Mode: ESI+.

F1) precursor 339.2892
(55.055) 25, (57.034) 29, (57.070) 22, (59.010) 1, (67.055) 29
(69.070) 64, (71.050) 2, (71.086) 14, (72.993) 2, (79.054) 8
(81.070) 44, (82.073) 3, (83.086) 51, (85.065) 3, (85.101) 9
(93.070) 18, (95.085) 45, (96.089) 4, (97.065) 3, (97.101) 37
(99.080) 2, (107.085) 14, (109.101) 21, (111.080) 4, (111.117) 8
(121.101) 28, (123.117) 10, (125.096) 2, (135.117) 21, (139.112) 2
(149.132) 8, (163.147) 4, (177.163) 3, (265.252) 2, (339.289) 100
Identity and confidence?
C21H39O3+; most likely C21H40O4 as [M+H-H2O]+. No structure assigned. Confidence 0.98. RT 6.2 min.
Peak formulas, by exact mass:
m/z 55.055 C4H7+
m/z 57.034 C3H5O+
m/z 57.070 C4H9+
m/z 67.055 C5H7+
m/z 69.070 C5H9+
m/z 71.086 C5H11+
m/z 79.054 C6H7+
m/z 81.070 C6H9+
m/z 83.086 C6H11+
m/z 85.065 C5H9O+
m/z 85.101 C6H13+
m/z 93.070 C7H9+
m/z 95.085 C7H11+
m/z 97.065 C6H9O+
m/z 97.101 C7H13+
m/z 107.085 C8H11+
m/z 109.101 C8H13+
m/z 111.080 C7H11O+
m/z 111.117 C8H15+
m/z 121.101 C9H13+
m/z 123.117 C9H15+
m/z 135.117 C10H15+
m/z 149.132 C11H17+
m/z 163.147 C12H19+
m/z 339.289 precursor

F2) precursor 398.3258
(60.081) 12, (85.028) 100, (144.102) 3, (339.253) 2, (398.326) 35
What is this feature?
Composition C23H44NO4+; not identified further. Likely class: Fatty Acyls. Confidence 1.00. RT 6.3 min.
Peak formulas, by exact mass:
m/z 60.081 C3H10N+
m/z 85.028 C4H5O2+
m/z 398.326 precursor

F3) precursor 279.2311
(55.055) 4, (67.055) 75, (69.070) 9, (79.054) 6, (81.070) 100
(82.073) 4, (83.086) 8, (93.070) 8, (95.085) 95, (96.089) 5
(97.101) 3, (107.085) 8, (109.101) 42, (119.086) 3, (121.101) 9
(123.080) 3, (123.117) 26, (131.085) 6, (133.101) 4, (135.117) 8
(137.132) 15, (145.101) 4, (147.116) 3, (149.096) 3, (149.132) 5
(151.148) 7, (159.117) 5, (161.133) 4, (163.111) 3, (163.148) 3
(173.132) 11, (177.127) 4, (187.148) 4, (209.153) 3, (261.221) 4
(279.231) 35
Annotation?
Composition C18H31O2+; not identified further. Likely class: Fatty Acyls. Confidence 1.00. RT 6.3 min.
Peak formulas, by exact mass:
m/z 55.055 C4H7+
m/z 67.055 C5H7+
m/z 69.070 C5H9+
m/z 79.054 C6H7+
m/z 81.070 C6H9+
m/z 83.086 C6H11+
m/z 93.070 C7H9+
m/z 95.085 C7H11+
m/z 107.085 C8H11+
m/z 109.101 C8H13+
m/z 121.101 C9H13+
m/z 123.117 C9H15+
m/z 131.085 C10H11+
m/z 133.101 C10H13+
m/z 135.117 C10H15+
m/z 137.132 C10H17+
m/z 149.132 C11H17+
m/z 151.148 C11H19+
m/z 161.133 C12H17+
m/z 177.127 C12H17O+
m/z 261.221 C18H29O+ (H2O lost)
m/z 279.231 precursor

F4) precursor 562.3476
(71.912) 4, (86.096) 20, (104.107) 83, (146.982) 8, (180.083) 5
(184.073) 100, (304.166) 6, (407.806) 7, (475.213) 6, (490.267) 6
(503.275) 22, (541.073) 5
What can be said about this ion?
Composition C26H54NNaO8P+; not identified further. Confidence 0.91. RT 6.3 min.
Peak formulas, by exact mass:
m/z 86.096 C5H12N+
m/z 104.107 C5H14NO+
m/z 146.982 C2H5NaO4P+
m/z 503.275 C23H45NaO8P+ (C3H9N lost)

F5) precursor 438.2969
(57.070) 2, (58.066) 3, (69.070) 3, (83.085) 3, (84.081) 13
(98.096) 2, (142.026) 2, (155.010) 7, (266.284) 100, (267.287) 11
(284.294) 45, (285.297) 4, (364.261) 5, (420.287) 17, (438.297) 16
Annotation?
C21H44NO6P, seen as [M+H]+: LPE O-16:1. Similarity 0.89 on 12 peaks. RT 6.4 min.
Peak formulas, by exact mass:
m/z 83.085 C6H11+
m/z 84.081 C5H10N+
m/z 98.096 C6H12N+
m/z 142.026 C2H9NO4P+
m/z 155.010 C3H8O5P+
m/z 266.284 C18H36N+
m/z 284.294 C18H38NO+
m/z 364.261 C18H39NO4P+ (C3H6O2 lost)
m/z 420.287 C21H43NO5P+ (H2O lost)
m/z 438.297 precursor

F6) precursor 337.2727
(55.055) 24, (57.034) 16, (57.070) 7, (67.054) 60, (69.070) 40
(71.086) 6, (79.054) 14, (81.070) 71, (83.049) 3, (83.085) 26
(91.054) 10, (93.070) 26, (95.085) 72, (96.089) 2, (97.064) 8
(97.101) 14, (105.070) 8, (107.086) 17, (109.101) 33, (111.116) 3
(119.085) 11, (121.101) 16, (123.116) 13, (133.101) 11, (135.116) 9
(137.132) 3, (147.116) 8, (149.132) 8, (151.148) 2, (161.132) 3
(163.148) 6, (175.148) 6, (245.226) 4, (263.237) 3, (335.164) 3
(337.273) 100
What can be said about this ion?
Composition C21H37O3+; not identified further. Confidence 1.00. RT 6.4 min.
Peak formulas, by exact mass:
m/z 55.055 C4H7+
m/z 57.034 C3H5O+
m/z 57.070 C4H9+
m/z 67.054 C5H7+
m/z 69.070 C5H9+
m/z 71.086 C5H11+
m/z 79.054 C6H7+
m/z 81.070 C6H9+
m/z 83.049 C5H7O+
m/z 83.085 C6H11+
m/z 91.054 C7H7+
m/z 93.070 C7H9+
m/z 95.085 C7H11+
m/z 97.064 C6H9O+
m/z 97.101 C7H13+
m/z 105.070 C8H9+
m/z 107.086 C8H11+
m/z 109.101 C8H13+
m/z 111.116 C8H15+
m/z 119.085 C9H11+
m/z 121.101 C9H13+
m/z 123.116 C9H15+
m/z 133.101 C10H13+
m/z 135.116 C10H15+
m/z 137.132 C10H17+
m/z 147.116 C11H15+
m/z 149.132 C11H17+
m/z 161.132 C12H17+
m/z 163.148 C12H19+
m/z 175.148 C13H19+
m/z 245.226 C18H29+ (C3H8O3 lost)
m/z 337.273 precursor

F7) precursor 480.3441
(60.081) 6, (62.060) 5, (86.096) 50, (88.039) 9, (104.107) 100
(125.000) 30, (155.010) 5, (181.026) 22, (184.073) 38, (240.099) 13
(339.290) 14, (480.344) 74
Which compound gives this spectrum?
C24H51NO6P+; most likely C24H50NO6P as [M+H]+. No structure assigned. Likely class: Glycerophospholipids. Confidence 0.95. RT 6.4 min.
Peak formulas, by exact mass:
m/z 60.081 C3H10N+
m/z 62.060 C2H8NO+
m/z 86.096 C5H12N+
m/z 88.039 C3H6NO2+
m/z 104.107 C5H14NO+
m/z 125.000 C2H6O4P+
m/z 155.010 C3H8O5P+
m/z 181.026 C5H10O5P+
m/z 184.073 C5H15NO4P+
m/z 240.099 C8H19NO5P+
m/z 339.290 C21H39O3+
m/z 480.344 precursor

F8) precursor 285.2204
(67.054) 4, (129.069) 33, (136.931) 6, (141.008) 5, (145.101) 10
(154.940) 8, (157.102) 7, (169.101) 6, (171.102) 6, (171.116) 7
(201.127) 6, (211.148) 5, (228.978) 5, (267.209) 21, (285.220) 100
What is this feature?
Composition C20H29O+; not identified further. Confidence 0.98. RT 6.4 min.
Peak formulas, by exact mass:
m/z 67.054 C5H7+
m/z 129.069 C10H9+
m/z 145.101 C11H13+
m/z 157.102 C12H13+
m/z 169.101 C13H13+
m/z 171.116 C13H15+
m/z 201.127 C14H17O+ (C6H12 lost)
m/z 211.148 C16H19+ (C4H10O lost)
m/z 267.209 C20H27+ (H2O lost)
m/z 285.220 precursor

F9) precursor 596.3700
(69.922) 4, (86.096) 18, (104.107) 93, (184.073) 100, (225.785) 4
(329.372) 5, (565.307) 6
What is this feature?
Lipid: LPC 24:6 (C32H54NO7P, [M+H]+). The chain is known only by its carbons and double bonds. RT 6.4 min.
Peak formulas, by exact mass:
m/z 86.096 C5H12N+
m/z 104.107 C5H14NO+
m/z 184.073 C5H15NO4P+

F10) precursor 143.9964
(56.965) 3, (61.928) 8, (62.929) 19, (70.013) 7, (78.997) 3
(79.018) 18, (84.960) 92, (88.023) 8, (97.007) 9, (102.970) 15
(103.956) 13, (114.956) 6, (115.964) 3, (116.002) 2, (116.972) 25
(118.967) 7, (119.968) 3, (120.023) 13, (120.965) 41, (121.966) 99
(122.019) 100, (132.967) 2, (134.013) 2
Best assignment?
Not annotated. RT 6.4 min.

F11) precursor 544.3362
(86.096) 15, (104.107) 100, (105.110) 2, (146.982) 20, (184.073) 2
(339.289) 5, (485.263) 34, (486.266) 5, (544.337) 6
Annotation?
[M+Na]+ of LPC 18:1, C26H52NO7P; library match, given at the level the spectrum supports. The chain is known only by its carbons and double bonds. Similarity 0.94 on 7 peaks. RT 6.5 min.
Peak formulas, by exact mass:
m/z 86.096 C5H12N+
m/z 104.107 C5H14NO+
m/z 146.982 C2H5NaO4P+
m/z 339.289 C21H39O3+
m/z 485.263 C23H43NaO7P+ (C3H9N lost)
m/z 544.337 precursor

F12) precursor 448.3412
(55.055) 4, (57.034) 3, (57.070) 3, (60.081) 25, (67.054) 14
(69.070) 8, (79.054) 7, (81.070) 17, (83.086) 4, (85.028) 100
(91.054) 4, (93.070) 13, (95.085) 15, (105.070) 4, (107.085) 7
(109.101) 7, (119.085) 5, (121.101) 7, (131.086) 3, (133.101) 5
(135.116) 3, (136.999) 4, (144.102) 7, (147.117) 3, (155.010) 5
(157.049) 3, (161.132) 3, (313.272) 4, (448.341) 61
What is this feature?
CAR 20:4, C27H45NO4, [M+H]+ (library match). The chain is known only by its carbons and double bonds. Compound class: acylcarnitine. RT 6.5 min.
Peak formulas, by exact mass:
m/z 55.055 C4H7+
m/z 57.034 C3H5O+
m/z 57.070 C4H9+
m/z 60.081 C3H10N+
m/z 67.054 C5H7+
m/z 69.070 C5H9+
m/z 79.054 C6H7+
m/z 81.070 C6H9+
m/z 83.086 C6H11+
m/z 85.028 C4H5O2+
m/z 91.054 C7H7+
m/z 93.070 C7H9+
m/z 95.085 C7H11+
m/z 105.070 C8H9+
m/z 107.085 C8H11+
m/z 109.101 C8H13+
m/z 119.085 C9H11+
m/z 121.101 C9H13+
m/z 131.086 C10H11+
m/z 133.101 C10H13+
m/z 135.116 C10H15+
m/z 144.102 C7H14NO2+
m/z 147.117 C11H15+
m/z 157.049 C7H9O4+
m/z 161.132 C12H17+
m/z 448.341 precursor

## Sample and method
Sample origin: Mus musculus
Acquired on: Q Exactive
Study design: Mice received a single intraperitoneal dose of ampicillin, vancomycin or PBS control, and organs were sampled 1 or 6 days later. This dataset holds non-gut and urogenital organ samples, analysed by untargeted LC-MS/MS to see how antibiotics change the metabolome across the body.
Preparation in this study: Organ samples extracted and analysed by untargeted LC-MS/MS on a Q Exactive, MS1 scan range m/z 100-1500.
Run details: material: lung; sex: female
Project: ABX 3D Mouse Plates 22-28
MassIVE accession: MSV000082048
